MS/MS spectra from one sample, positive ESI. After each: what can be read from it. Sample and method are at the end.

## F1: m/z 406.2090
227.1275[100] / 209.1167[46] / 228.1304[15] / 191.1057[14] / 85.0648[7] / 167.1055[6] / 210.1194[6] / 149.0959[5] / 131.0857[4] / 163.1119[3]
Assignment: C18H32NO9+; most likely C18H28O9 as [M+NH4]+. No structure assigned. (p = 0.98). Eluted at 22 s.

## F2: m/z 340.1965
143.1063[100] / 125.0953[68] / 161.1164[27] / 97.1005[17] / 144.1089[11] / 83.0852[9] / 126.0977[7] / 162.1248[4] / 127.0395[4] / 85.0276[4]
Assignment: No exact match. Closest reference: 2-(hydroxymethyl)-6-(3-hydroxy-6-methylheptoxy)oxane-3,4,5-triol, CC(C)CCC(O)CCOC1OC(CO)C(O)C(O)C1O ([M+NH4]+ 326.2173), shifted by +13.9793 (+O -H2). That gives C14H26O8 ([M+NH4]+). Treat the relationship as a lead only. Eluted at 39 s.

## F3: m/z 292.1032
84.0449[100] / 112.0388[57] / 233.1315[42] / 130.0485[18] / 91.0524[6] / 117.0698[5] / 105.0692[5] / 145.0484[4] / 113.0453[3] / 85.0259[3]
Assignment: C11H18NO8+; most likely C11H17NO8 as [M+H]+. No structure assigned. (p = 0.95). Eluted at 54 s.

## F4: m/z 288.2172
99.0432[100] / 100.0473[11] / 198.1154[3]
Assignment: C15H30NO4+; most likely C15H26O4 as [M+NH4]+. No structure assigned. (p = 0.97). Eluted at 338 s.

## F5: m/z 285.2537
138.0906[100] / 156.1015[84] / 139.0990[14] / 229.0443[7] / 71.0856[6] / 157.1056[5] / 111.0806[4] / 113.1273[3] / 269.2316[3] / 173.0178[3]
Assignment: C16H33N2O2+; most likely C16H29NO2 as [M+NH4]+. No structure assigned. (p = 0.92). Eluted at 378 s.
Possible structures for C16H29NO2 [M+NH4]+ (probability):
  CCCCCCCCOC(=O)CCCCCCC#N (in silico): 0.14
  CCCCC(CC)COC(=O)CCCCCCC#N (in silico): 0.05
  not listed: 0.81

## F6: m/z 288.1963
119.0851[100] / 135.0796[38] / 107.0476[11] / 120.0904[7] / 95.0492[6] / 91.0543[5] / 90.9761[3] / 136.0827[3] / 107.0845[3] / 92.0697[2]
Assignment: C18H26NO2+; most likely C18H22O2 as [M+NH4]+. No structure assigned. (p = 0.97). Eluted at 437 s.
Possible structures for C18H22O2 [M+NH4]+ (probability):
  Dicumyl peroxide, CC(C)(OOC(C)(C)c1ccccc1)c1ccccc1: 0.10
  not listed: 0.90

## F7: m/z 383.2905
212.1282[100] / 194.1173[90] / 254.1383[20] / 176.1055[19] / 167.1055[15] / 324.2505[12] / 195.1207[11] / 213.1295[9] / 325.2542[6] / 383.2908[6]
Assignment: C21H39N2O4+; most likely C21H35NO4 as [M+NH4]+. No structure assigned. (p = 0.95). Eluted at 442 s.

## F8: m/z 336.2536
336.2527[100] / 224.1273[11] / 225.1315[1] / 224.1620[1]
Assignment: Ion formula C20H34NO3+; adduct and structure open. (p = 1.00). Eluted at 497 s.

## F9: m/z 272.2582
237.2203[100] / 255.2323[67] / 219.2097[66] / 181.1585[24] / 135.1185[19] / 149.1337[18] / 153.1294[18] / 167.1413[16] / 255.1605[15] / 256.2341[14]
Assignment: Ion formula C16H34NO2+; adduct and structure open. (p = 1.00). Eluted at 536 s.

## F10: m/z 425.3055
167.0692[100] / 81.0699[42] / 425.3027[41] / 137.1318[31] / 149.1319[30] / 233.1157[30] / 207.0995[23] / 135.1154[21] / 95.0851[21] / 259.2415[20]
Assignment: Ion formula C28H41O3+; adduct and structure open. (p = 1.00). Eluted at 731 s.
Possible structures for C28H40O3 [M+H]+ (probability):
  COC1=CC(=O)C(C)=C(CC=C(C)CCC=C(C)CCC=C(C)CCC=C(C)C)C1=O: 0.26
  not listed: 0.74

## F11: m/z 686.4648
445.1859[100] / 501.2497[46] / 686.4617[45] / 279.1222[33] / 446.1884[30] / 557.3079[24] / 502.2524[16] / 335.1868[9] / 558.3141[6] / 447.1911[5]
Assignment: C40H64NO8+; most likely C40H60O8 as [M+NH4]+. No structure assigned. (p = 0.94). Eluted at 748 s.
Possible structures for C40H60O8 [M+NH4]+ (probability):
  CC(C)(C)c1cc(CCC(=O)OCC2(COC(=O)CCc3cc(C(C)(C)C)c(O)c(C(C)(C)C)c3)COCOC2)cc(C(C)(C)C)c1O (in silico): 0.15
  CC(COC=O)(COC(=O)CCc1cc(C(C)(C)C)c(O)c(C(C)(C)C)c1)COC(=O)CCc1cc(C(C)(C)C)c(O)c(C(C)(C)C)c1: 0.11
  not listed: 0.74

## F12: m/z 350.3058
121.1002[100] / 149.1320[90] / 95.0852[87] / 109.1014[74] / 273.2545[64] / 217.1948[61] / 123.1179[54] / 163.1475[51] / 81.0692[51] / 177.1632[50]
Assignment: C22H40NO2+; most likely C22H36O2 as [M+NH4]+. No structure assigned. Likely class: Prenol lipids. (p = 0.93). Eluted at 761 s.

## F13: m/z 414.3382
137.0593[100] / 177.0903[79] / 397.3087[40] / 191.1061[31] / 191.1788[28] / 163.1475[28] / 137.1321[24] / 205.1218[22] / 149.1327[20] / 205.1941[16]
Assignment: Ion formula C27H44NO2+; adduct and structure open. Likely class: Prenol lipids. (p = 1.00). Eluted at 766 s.

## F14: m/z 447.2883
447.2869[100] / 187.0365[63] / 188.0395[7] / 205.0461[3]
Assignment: C28H40NaO3+; most likely C28H40O3 as [M+Na]+. No structure assigned. (p = 0.91). Eluted at 775 s.

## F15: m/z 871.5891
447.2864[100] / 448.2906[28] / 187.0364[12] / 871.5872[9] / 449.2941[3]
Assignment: Ion formula C56H80NaO6+; adduct and structure open. This ion alone may not settle the call. (p = 0.96). Eluted at 776 s.

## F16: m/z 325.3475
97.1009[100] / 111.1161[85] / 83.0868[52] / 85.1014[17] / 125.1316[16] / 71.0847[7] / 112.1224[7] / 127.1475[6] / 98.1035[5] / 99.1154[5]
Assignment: Ion formula C22H45O+; adduct and structure open. (p = 0.96). Eluted at 777 s.

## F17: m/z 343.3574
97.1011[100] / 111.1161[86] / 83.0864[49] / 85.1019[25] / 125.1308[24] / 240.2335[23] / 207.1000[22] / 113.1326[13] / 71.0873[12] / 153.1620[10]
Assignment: C22H47O2+; most likely C22H46O2 as [M+H]+. No structure assigned. Likely class: Fatty Acyls. (p = 0.91). Eluted at 777 s.

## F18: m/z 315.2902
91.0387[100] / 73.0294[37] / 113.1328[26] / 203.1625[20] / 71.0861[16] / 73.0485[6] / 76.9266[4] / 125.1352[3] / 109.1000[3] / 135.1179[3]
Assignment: C19H39O3+; most likely C19H38O3 as [M+H]+. No structure assigned. (p = 0.95). Eluted at 779 s.
Possible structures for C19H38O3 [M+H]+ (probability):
  2-ethylhexyl 3-(2-ethylhexoxy)propanoate, CCCCC(CC)COCCC(=O)OCC(CC)CCCC: 0.10
  not listed: 0.90

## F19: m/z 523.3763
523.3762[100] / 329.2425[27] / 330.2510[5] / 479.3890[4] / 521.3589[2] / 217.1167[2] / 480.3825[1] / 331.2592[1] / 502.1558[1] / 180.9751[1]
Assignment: C32H52NaO4+; most likely C32H52O4 as [M+Na]+. No structure assigned. Likely class: Fatty Acyls. (p = 0.95). Eluted at 785 s.

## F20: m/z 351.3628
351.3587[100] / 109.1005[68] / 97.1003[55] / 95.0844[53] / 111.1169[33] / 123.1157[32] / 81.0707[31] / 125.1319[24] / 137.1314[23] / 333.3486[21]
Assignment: Ion formula C24H47O+; adduct and structure open. (p = 0.97). Eluted at 795 s.

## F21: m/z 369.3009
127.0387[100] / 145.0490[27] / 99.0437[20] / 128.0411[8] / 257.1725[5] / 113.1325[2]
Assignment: C22H41O4+; most likely C22H40O4 as [M+H]+. No structure assigned. (p = 0.97). Eluted at 804 s.

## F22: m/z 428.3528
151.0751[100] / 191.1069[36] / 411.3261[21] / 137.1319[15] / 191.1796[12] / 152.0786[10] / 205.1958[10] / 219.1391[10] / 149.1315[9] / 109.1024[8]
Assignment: Ion formula C28H46NO2+; adduct and structure open. (p = 1.00). Eluted at 820 s.

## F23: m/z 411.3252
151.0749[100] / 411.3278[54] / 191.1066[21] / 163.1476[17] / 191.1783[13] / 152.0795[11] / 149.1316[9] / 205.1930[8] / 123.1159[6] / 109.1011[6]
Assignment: C28H43O2+; most likely C28H42O2 as [M+H]+. No structure assigned. (p = 0.99). Eluted at 821 s.
Possible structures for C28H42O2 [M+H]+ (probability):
  CC(C=CC=C(C)CCCC(C)C)=CCCC1(C)CCc2c(C)c(O)cc(C)c2O1: 0.17
  gamma-Tocotrienol, CC(C)=CCCC(C)=CCCC(C)=CCCC1(C)CCc2cc(O)c(C)c(C)c2O1: 0.07
  not listed: 0.76

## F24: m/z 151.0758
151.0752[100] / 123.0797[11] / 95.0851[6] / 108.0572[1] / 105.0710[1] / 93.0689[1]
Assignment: Ion formula C9H11O2+; adduct and structure open. (p = 1.00). Eluted at 824 s.

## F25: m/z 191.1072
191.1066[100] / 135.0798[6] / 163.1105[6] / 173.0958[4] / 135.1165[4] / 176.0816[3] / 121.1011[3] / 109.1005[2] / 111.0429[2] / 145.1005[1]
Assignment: Ion formula C12H15O2+; adduct and structure open. (p = 1.00). Eluted at 825 s.

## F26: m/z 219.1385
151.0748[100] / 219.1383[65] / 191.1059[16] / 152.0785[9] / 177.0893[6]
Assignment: Ion formula C14H19O2+; adduct and structure open. (p = 0.99). Eluted at 825 s.
Possible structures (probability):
  Cc1cc2c(c(C)c1O)CCC1(CCC1)O2 as [M+H]+: 0.12
  2-(2-hydroxyethyl)-2,5,8-trimethyl-3,4-dihydrochromen-6-ol, Cc1cc(O)c(C)c2c1OC(C)(CCO)CC2 as [M+H-H2O]+: 0.11
  2-(2-hydroxyethyl)-2,5,7-trimethyl-3,4-dihydrochromen-6-ol, Cc1cc2c(c(C)c1O)CCC(C)(CCO)O2 as [M+H-H2O]+: 0.06
  Cc1c(O)cc2c(c1C)OC1(CCC1)CC2 as [M+H]+: 0.05
  2-(2-hydroxyethyl)-2,7,8-trimethyl-3,4-dihydrochromen-6-ol, Cc1c(O)cc2c(c1C)OC(C)(CCO)CC2 as [M+H-H2O]+: 0.03
  not listed: 0.63

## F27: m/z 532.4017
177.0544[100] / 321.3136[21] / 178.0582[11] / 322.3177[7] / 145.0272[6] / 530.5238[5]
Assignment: C32H54NO5+; most likely C32H50O5 as [M+NH4]+. No structure assigned. (p = 0.90). Eluted at 854 s.

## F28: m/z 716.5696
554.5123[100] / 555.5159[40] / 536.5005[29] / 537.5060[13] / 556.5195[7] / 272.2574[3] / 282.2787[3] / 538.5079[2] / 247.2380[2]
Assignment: Ion formula C40H78NO9+; adduct and structure open. (p = 0.97). Eluted at 858 s.

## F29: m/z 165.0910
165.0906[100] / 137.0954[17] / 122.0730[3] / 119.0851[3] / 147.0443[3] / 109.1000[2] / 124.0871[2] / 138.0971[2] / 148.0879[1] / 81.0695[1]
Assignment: Ion formula C10H13O2+; adduct and structure open. (p = 1.00). Eluted at 877 s.

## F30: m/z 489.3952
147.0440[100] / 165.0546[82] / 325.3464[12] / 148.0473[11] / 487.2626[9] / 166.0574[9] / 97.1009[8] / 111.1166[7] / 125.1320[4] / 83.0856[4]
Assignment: Ion formula C31H53O4+; adduct and structure open. (p = 0.97). Eluted at 879 s.

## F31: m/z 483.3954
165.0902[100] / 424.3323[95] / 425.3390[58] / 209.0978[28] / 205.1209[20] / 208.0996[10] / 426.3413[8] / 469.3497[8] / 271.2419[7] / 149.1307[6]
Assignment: Ion formula C31H51N2O2+; adduct and structure open. This ion alone may not settle the call. (p = 0.93). Eluted at 881 s.

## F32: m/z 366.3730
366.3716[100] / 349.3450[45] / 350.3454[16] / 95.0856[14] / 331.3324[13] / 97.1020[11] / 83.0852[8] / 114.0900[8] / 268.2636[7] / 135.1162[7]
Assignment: Ion formula C24H48NO+; adduct and structure open. (p = 1.00). Eluted at 886 s.

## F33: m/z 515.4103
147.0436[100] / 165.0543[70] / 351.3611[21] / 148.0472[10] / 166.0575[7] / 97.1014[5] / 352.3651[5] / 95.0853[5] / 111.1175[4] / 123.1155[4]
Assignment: Ion formula C33H55O4+; adduct and structure open. (p = 0.99). Eluted at 889 s.

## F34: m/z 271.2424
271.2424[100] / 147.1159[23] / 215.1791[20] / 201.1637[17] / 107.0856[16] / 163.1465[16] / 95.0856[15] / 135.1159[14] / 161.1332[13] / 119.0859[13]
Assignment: Ion formula C20H31+; adduct and structure open. (p = 1.00). Eluted at 892 s.

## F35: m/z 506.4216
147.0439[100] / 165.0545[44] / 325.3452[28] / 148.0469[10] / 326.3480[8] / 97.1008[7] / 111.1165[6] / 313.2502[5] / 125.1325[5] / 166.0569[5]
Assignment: C31H56NO4+; most likely C31H52O4 as [M+NH4]+. No structure assigned. (p = 0.99). Eluted at 896 s.

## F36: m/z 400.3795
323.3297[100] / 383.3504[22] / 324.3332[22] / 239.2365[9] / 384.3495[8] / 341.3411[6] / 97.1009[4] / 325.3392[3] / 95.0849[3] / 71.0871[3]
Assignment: C24H50NO3+; most likely C24H46O3 as [M+NH4]+. No structure assigned. (p = 0.98). Eluted at 897 s.

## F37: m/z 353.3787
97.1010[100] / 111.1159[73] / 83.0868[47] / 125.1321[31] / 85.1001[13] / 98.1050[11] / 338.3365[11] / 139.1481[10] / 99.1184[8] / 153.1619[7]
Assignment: Ion formula C24H49O+; adduct and structure open. This ion alone may not settle the call. (p = 0.94). Eluted at 899 s.

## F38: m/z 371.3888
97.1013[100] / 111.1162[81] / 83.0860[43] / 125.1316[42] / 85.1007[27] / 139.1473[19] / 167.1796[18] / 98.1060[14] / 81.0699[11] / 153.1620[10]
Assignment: C24H51O2+; most likely C24H50O2 as [M+H]+. No structure assigned. Likely class: Fatty Acyls. (p = 0.95). Eluted at 899 s.
Possible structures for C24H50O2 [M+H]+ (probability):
  1,24-Tetracosanediol, OCCCCCCCCCCCCCCCCCCCCCCCCO: 0.07
  tetracosane-1,14-diol, CCCCCCCCCCC(O)CCCCCCCCCCCCCO: 0.06
  tetracosane-1,15-diol, CCCCCCCCCC(O)CCCCCCCCCCCCCCO: 0.04
  tetracosane-1,12-diol, CCCCCCCCCCCCC(O)CCCCCCCCCCCO: 0.04
  tetracosane-1,19-diol, CCCCCC(O)CCCCCCCCCCCCCCCCCCO: 0.03
  not listed: 0.76

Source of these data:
Species: Euphorbia hirta
MS platform: Maxis II q-TOF
Preparation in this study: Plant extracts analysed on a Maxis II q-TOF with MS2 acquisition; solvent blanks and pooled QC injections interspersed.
Material: stem
Project: Various plant parts
